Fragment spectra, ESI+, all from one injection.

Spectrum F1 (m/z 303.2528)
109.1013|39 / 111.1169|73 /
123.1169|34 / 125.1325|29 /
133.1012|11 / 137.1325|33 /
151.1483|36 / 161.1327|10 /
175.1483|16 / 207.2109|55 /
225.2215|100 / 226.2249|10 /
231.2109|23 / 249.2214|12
Ion C17H35O4+, likely [M+H]+ of C17H34O4; structure open. tR 6.6 min.
Annotated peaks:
249.2214 C17H29O+
231.2109 C17H27+
225.2215 C15H29O+
207.2109 C15H27+
161.1327 C12H17+
151.1483 C11H19+
137.1325 C10H17+
133.1012 C10H13+
125.1325 C9H17+
123.1169 C9H15+
111.1169 C8H15+
109.1013 C8H13+

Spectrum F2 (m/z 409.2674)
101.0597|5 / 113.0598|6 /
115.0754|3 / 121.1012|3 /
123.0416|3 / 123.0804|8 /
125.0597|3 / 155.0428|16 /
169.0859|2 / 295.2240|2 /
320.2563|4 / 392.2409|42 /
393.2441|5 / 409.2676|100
Ion C20H38N2NaO5+, likely [M+Na]+ of C20H38N2O5; structure open. tR 7.1 min.
Annotated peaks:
409.2676 C20H38N2NaO5+ (precursor)
392.2409 C20H35NNaO5+
320.2563 C18H35NNaO2+
169.0859 C9H13O3+
155.0428 C4H8N2NaO3+
125.0597 C7H9O2+
123.0804 C8H11O+
123.0416 C5H8NaO2+
121.1012 C9H13+
115.0754 C6H11O2+
113.0598 C6H9O2+
101.0597 C5H9O2+

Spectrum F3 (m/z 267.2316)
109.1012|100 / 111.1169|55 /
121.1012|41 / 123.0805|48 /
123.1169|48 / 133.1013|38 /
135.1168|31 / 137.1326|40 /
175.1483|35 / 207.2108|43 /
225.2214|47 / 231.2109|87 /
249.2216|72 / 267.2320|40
Composition C17H31O2+; not identified further. tR 6.6 min.
Annotated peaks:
267.2320 C17H31O2+ (precursor)
249.2216 C17H29O+
231.2109 C17H27+
225.2214 C15H29O+
207.2108 C15H27+
137.1326 C10H17+
135.1168 C10H15+
133.1013 C10H13+
123.1169 C9H15+
123.0805 C8H11O+
121.1012 C9H13+
111.1169 C8H15+
109.1012 C8H13+

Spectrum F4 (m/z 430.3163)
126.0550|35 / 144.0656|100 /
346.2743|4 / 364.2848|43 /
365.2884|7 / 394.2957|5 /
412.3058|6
Composition C23H44NO6+; not identified further. tR 6.3 min.
Annotated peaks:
412.3058 C23H42NO5+
394.2957 C23H40NO4+
364.2848 C22H38NO3+
346.2743 C22H36NO2+
144.0656 C6H10NO3+
126.0550 C6H8NO2+

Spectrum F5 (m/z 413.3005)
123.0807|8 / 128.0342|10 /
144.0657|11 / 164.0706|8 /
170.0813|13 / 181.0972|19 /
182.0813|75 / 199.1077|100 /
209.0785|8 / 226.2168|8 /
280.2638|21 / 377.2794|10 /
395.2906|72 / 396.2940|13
Ion formula probably C22H41N2O5+. tR 6.8 min.
Annotated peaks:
395.2906 C22H39N2O4+
377.2794 C22H37N2O3+
280.2638 C18H34NO+
226.2168 C14H28NO+
199.1077 C9H15N2O3+
182.0813 C9H12NO3+
181.0972 C9H13N2O2+
170.0813 C8H12NO3+
164.0706 C9H10NO2+
144.0657 C6H10NO3+
128.0342 C5H6NO3+
123.0807 C8H11O+

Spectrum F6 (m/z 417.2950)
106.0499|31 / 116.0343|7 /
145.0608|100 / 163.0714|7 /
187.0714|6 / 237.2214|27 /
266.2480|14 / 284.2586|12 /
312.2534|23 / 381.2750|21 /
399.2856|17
Ion C21H41N2O6+, likely [M+H]+ of C21H40N2O6; structure open. tR 7.1 min.
Candidates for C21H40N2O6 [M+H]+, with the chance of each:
0.15 CCCCCCCCCCCCCC(O)CC(=O)NCC(=O)NC(CO)C(=O)O (in silico)
0.06 CC(C)CCCCCCCCCCC(O)CC(=O)NCC(=O)NC(CO)C(=O)O (in silico)
0.79 none of these
Annotated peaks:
399.2856 C21H39N2O5+
381.2750 C21H37N2O4+
312.2534 C18H34NO3+
284.2586 C17H34NO2+
266.2480 C17H32NO+
237.2214 C16H29O+
187.0714 C7H11N2O4+
163.0714 C5H11N2O4+
145.0608 C5H9N2O3+
116.0343 C4H6NO3+
106.0499 C3H8NO3+

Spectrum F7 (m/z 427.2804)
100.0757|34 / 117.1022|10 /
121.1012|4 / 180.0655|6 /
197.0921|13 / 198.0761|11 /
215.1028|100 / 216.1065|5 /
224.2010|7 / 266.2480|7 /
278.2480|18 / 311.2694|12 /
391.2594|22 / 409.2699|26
Ion formula probably C22H39N2O6+. tR 6.4 min.
Annotated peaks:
409.2699 C22H37N2O5+
391.2594 C22H35N2O4+
311.2694 C18H35N2O2+
278.2480 C18H32NO+
266.2480 C17H32NO+
224.2010 C14H26NO+
215.1028 C9H15N2O4+
198.0761 C9H12NO4+
197.0921 C9H13N2O3+
180.0655 C9H10NO3+
121.1012 C9H13+
117.1022 C5H13N2O+
100.0757 C5H10NO+

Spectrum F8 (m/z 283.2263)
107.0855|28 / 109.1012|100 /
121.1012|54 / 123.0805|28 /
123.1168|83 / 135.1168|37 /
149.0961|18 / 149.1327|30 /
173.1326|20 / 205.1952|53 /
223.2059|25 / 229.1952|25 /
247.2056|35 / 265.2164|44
Composition C17H31O3+; not identified further. tR 5.3 min.
Annotated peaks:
265.2164 C17H29O2+
247.2056 C17H27O+
229.1952 C17H25+
223.2059 C15H27O+
205.1952 C15H25+
149.1327 C11H17+
149.0961 C10H13O+
135.1168 C10H15+
123.1168 C9H15+
123.0805 C8H11O+
121.1012 C9H13+
109.1012 C8H13+
107.0855 C8H11+

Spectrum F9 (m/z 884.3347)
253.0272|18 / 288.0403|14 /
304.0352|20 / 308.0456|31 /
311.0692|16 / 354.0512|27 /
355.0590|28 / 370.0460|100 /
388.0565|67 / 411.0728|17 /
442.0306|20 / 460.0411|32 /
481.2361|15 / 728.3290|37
Not annotated. tR 6.8 min.

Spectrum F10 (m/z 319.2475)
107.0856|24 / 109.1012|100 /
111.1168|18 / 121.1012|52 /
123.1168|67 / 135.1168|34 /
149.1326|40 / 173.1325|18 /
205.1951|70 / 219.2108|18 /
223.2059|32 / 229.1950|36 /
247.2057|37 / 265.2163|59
Ion C17H35O5+, likely [M+H]+ of C17H34O5; structure open. tR 5.3 min.
Annotated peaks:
265.2163 C17H29O2+
247.2057 C17H27O+
229.1950 C17H25+
223.2059 C15H27O+
219.2108 C16H27+
205.1951 C15H25+
173.1325 C13H17+
149.1326 C11H17+
135.1168 C10H15+
123.1168 C9H15+
121.1012 C9H13+
111.1168 C8H15+
109.1012 C8H13+
107.0856 C8H11+

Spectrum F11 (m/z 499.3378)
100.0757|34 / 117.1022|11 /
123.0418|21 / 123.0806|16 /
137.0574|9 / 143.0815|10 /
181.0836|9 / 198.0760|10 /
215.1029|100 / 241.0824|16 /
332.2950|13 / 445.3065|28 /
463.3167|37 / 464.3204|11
Ion C26H47N2O7+, likely [M+H]+ of C26H46N2O7; structure open. tR 7.1 min.
Annotated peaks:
463.3167 C26H43N2O5+
445.3065 C26H41N2O4+
332.2950 C22H38NO+
241.0824 C10H13N2O5+
215.1029 C9H15N2O4+
198.0760 C9H12NO4+
143.0815 C6H11N2O2+
123.0806 C8H11O+
117.1022 C5H13N2O+
100.0757 C5H10NO+

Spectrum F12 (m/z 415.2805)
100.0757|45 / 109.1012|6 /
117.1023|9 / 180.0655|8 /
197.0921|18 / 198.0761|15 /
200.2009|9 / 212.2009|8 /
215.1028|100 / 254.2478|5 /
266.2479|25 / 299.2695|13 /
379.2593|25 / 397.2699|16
Ion C21H39N2O6+, likely [M+H]+ of C21H38N2O6; structure open. tR 6.4 min.
Annotated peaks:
397.2699 C21H37N2O5+
379.2593 C21H35N2O4+
299.2695 C17H35N2O2+
266.2479 C17H32NO+
254.2478 C16H32NO+
215.1028 C9H15N2O4+
212.2009 C13H26NO+
200.2009 C12H26NO+
198.0761 C9H12NO4+
197.0921 C9H13N2O3+
180.0655 C9H10NO3+
117.1023 C5H13N2O+
109.1012 C8H13+
100.0757 C5H10NO+

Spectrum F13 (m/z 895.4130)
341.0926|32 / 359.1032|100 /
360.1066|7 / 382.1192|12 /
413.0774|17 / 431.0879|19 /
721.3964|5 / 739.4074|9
Not annotated. tR 7.1 min.

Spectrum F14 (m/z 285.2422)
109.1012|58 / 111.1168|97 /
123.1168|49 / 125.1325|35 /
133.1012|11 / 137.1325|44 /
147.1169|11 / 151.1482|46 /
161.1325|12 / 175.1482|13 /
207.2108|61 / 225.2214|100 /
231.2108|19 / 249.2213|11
Composition C17H33O3+; not identified further. tR 6.6 min.
Annotated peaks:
249.2213 C17H29O+
231.2108 C17H27+
225.2214 C15H29O+
207.2108 C15H27+
151.1482 C11H19+
147.1169 C11H15+
137.1325 C10H17+
133.1012 C10H13+
125.1325 C9H17+
123.1168 C9H15+
111.1168 C8H15+
109.1012 C8H13+

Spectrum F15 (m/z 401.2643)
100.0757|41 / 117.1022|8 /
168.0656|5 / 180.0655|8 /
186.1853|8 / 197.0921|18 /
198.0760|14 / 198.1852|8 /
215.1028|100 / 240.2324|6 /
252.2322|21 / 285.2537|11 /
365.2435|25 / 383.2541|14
Ion C20H37N2O6+, likely [M+H]+ of C20H36N2O6; structure open. tR 5.9 min.
Annotated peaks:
383.2541 C20H35N2O5+
365.2435 C20H33N2O4+
285.2537 C16H33N2O2+
252.2322 C16H30NO+
240.2324 C15H30NO+
215.1028 C9H15N2O4+
198.1852 C12H24NO+
198.0760 C9H12NO4+
197.0921 C9H13N2O3+
186.1853 C11H24NO+
180.0655 C9H10NO3+
168.0656 C8H10NO3+
117.1022 C5H13N2O+
100.0757 C5H10NO+

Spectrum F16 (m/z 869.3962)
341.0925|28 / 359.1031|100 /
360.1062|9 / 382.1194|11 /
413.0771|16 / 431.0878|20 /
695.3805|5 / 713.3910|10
No confident match or formula. tR 6.9 min.

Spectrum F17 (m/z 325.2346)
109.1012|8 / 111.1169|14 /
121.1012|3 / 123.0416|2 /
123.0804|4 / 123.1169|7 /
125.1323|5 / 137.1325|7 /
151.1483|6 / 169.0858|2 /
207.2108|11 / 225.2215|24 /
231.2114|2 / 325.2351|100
Ion C17H34NaO4+, likely [M+Na]+ of C17H34O4; structure open. Another ion of the same compound would help confirm this. tR 6.6 min.
Annotated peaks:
325.2351 C17H34NaO4+ (precursor)
231.2114 C17H27+
225.2215 C15H29O+
207.2108 C15H27+
151.1483 C11H19+
137.1325 C10H17+
125.1323 C9H17+
123.1169 C9H15+
123.0804 C8H11O+
123.0416 C5H8NaO2+
121.1012 C9H13+
111.1169 C8H15+
109.1012 C8H13+

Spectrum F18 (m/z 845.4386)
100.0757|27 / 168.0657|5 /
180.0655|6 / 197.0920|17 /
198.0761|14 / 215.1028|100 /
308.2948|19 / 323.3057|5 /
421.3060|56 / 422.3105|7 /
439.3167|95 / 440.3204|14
No annotation. tR 7.0 min.

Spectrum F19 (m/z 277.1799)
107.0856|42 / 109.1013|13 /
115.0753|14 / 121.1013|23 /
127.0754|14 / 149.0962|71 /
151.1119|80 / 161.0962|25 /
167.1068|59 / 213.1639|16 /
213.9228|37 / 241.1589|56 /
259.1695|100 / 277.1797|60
Composition C17H25O3+; not identified further. tR 6.4 min.
Annotated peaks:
277.1797 C17H25O3+ (precursor)
259.1695 C17H23O2+
241.1589 C17H21O+
213.1639 C16H21+
167.1068 C10H15O2+
161.0962 C11H13O+
151.1119 C10H15O+
149.0962 C10H13O+
127.0754 C7H11O2+
121.1013 C9H13+
115.0753 C6H11O2+
109.1013 C8H13+
107.0856 C8H11+

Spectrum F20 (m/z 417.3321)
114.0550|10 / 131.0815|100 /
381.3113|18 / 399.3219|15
Ion C22H45N2O5+, likely [M+H]+ of C22H44N2O5; structure open. Class: Carboxylic acids and derivatives. tR 6.5 min.
Annotated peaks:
399.3219 C22H43N2O4+
381.3113 C22H41N2O3+
131.0815 C5H11N2O2+
114.0550 C5H8NO2+

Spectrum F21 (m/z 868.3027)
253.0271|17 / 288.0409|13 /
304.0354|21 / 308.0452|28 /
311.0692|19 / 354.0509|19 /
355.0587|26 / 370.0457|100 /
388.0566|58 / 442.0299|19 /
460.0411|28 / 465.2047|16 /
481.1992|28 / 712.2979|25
No annotation. tR 5.8 min.

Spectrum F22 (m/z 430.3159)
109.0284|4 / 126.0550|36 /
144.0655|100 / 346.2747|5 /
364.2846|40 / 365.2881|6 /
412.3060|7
Composition C23H44NO6+; not identified further. tR 6.7 min.
Annotated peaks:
412.3060 C23H42NO5+
364.2846 C22H38NO3+
346.2747 C22H36NO2+
144.0655 C6H10NO3+
126.0550 C6H8NO2+
109.0284 C6H5O2+

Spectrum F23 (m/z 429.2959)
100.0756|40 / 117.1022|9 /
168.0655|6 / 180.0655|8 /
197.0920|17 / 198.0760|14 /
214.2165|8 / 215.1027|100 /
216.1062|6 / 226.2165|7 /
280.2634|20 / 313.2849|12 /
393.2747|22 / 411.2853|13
Ion C22H41N2O6+, likely [M+H]+ of C22H40N2O6; structure open. tR 6.8 min.
Annotated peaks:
411.2853 C22H39N2O5+
393.2747 C22H37N2O4+
313.2849 C18H37N2O2+
280.2634 C18H34NO+
226.2165 C14H28NO+
215.1027 C9H15N2O4+
214.2165 C13H28NO+
198.0760 C9H12NO4+
197.0920 C9H13N2O3+
180.0655 C9H10NO3+
168.0655 C8H10NO3+
117.1022 C5H13N2O+
100.0756 C5H10NO+

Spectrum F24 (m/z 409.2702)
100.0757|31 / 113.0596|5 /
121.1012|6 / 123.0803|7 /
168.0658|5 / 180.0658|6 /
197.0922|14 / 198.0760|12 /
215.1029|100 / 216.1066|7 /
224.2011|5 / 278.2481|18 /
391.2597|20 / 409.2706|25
Ion formula probably C22H37N2O5+. Another ion of the same compound would help confirm this. tR 6.4 min.
Annotated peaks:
409.2706 C22H37N2O5+ (precursor)
391.2597 C22H35N2O4+
278.2481 C18H32NO+
224.2011 C14H26NO+
215.1029 C9H15N2O4+
198.0760 C9H12NO4+
197.0922 C9H13N2O3+
180.0658 C9H10NO3+
168.0658 C8H10NO3+
123.0803 C8H11O+
121.1012 C9H13+
113.0596 C6H9O2+
100.0757 C5H10NO+

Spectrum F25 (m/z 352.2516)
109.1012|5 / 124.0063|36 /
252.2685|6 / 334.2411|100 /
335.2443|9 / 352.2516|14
Ion C17H38NO4S+, likely [M+H]+ of C17H37NO4S; structure open. Class: Organic sulfonic acids and derivatives. tR 6.8 min.
Candidates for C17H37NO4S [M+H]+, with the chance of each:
0.30 Capnine, CC(C)CCCCCCCCCCCC(O)C(N)CS(=O)(=O)O
0.08 CCCCCCCCCCCCCCC(O)C(N)CS(=O)(=O)O (in silico)
0.62 none of these
Annotated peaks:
352.2516 C17H38NO4S+ (precursor)
334.2411 C17H36NO3S+
252.2685 C17H34N+
124.0063 C2H6NO3S+
109.1012 C8H13+

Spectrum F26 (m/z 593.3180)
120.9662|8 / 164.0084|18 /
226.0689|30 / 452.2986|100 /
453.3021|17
No confident match or formula. tR 6.3 min.

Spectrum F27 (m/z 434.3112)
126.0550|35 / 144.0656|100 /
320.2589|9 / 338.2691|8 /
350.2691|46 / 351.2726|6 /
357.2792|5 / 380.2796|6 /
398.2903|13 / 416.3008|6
Ion C22H44NO7+, likely [M+H]+ of C22H43NO7; structure open. tR 6.7 min.
Annotated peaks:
416.3008 C22H42NO6+
398.2903 C22H40NO5+
380.2796 C22H38NO4+
350.2691 C21H36NO3+
338.2691 C20H36NO3+
320.2589 C20H34NO2+
144.0656 C6H10NO3+
126.0550 C6H8NO2+

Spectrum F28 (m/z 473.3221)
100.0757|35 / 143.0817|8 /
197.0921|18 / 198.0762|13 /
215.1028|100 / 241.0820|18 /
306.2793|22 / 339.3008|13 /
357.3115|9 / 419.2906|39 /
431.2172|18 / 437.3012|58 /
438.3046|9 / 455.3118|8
Ion C24H45N2O7+, likely [M+H]+ of C24H44N2O7; structure open. tR 6.9 min.
Annotated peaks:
455.3118 C24H43N2O6+
437.3012 C24H41N2O5+
419.2906 C24H39N2O4+
357.3115 C20H41N2O3+
339.3008 C20H39N2O2+
306.2793 C20H36NO+
241.0820 C10H13N2O5+
215.1028 C9H15N2O4+
198.0762 C9H12NO4+
197.0921 C9H13N2O3+
143.0817 C6H11N2O2+
100.0757 C5H10NO+

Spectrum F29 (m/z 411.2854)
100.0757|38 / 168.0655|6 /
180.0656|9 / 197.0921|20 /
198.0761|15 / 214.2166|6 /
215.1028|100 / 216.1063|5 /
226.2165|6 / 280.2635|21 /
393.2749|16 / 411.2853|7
Ion formula probably C22H39N2O5+. tR 6.8 min.
Annotated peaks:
411.2853 C22H39N2O5+ (precursor)
393.2749 C22H37N2O4+
280.2635 C18H34NO+
226.2165 C14H28NO+
215.1028 C9H15N2O4+
214.2166 C13H28NO+
198.0761 C9H12NO4+
197.0921 C9H13N2O3+
180.0656 C9H10NO3+
168.0655 C8H10NO3+
100.0757 C5H10NO+

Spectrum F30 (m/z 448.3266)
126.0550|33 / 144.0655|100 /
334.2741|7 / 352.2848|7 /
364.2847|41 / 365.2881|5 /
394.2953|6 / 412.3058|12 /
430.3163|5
Ion C23H46NO7+, likely [M+H]+ of C23H45NO7; structure open. tR 7.1 min.
Annotated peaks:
430.3163 C23H44NO6+
412.3058 C23H42NO5+
394.2953 C23H40NO4+
364.2847 C22H38NO3+
352.2848 C21H38NO3+
334.2741 C21H36NO2+
144.0655 C6H10NO3+
126.0550 C6H8NO2+

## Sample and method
Organism or sample type: Chryseobacterium sp. YR485
MS platform: Q Exactive
Preparation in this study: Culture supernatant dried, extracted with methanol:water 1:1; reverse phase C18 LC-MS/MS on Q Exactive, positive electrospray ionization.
Sample: method: C18 reverse phase, positive mode, Q Exactive; medium: R2A; extract: methanol-water (1:1); material: culture supernatant; strain: Chryseobacterium sp. YR485
Project: Populus trees 153 microbial isolates
Tags: Populus tree, Plant-microbiome
MassIVE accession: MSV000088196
